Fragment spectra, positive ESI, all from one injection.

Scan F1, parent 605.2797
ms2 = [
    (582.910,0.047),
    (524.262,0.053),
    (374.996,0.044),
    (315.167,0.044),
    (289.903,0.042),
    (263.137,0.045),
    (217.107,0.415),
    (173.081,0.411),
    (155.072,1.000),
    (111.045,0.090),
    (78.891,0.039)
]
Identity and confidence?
Formula only (level 4): C35H38F2N2O5, [M+H]+. tR 0.1 min.

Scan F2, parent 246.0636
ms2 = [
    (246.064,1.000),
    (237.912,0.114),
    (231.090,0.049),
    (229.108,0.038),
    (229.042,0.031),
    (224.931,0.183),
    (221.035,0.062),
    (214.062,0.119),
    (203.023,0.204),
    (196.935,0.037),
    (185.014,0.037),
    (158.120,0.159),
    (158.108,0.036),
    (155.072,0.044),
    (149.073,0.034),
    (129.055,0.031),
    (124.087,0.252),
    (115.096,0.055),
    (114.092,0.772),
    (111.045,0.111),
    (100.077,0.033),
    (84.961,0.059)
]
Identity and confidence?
The ion is C10H13KN3O2+. This ion alone may not settle the call. tR 1.2 min.

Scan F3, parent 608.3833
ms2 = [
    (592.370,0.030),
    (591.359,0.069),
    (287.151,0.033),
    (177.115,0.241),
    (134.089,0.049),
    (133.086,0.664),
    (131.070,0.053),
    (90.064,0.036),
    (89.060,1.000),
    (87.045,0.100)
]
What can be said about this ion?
The ion is C26H58NO14+. Likely class: Organooxygen compounds. tR 2.7 min.

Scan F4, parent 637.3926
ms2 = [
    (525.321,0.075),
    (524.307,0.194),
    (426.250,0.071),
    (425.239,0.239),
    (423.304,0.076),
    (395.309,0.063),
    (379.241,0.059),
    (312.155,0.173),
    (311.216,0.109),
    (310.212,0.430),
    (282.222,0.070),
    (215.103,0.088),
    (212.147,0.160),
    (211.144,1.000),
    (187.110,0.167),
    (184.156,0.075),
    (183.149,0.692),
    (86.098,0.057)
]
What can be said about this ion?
Ion C31H53N6O8+, likely [M+H]+ of C31H52N6O8; structure open. tR 2.9 min.

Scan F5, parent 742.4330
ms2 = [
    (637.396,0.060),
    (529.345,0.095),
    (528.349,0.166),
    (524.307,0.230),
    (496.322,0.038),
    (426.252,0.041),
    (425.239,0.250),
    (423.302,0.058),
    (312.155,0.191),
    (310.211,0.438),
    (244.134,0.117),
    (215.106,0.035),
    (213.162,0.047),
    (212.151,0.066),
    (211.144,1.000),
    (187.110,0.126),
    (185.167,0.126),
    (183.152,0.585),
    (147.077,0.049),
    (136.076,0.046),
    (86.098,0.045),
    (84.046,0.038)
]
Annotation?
Ion C34H60N7O11+, likely [M+H]+ of C34H59N7O11; structure open. tR 2.9 min.

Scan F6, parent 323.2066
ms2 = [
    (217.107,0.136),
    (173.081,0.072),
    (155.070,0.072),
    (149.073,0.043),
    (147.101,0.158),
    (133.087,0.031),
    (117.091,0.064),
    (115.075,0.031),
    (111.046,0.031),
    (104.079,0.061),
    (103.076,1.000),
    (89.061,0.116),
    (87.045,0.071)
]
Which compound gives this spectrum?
The ion is C15H31O7+. This ion alone may not settle the call. tR 3.3 min.

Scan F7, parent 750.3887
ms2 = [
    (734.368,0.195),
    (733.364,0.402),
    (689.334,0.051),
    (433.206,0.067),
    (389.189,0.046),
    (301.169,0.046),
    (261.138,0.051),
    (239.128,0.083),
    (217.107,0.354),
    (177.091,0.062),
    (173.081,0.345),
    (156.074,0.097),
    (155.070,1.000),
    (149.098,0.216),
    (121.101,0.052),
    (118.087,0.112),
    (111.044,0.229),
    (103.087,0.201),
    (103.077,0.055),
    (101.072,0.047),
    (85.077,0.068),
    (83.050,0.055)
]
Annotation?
Assigned ions: 733.364 C41H46FN8O4+, 111.044 C6H7O2+. Best formula C41H48FN9O4 as [M+H]+; not identified further. tR 5.3 min.

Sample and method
Species: Homo sapiens
Acquired on: Q Exactive
Preparation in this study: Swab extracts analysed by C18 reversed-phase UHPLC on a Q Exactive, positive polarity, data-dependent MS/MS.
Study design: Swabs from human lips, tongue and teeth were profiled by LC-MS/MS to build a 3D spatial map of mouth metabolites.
Material: mouth swab
Method: C18 RP-UHPLC, Q Exactive, positive mode
Title: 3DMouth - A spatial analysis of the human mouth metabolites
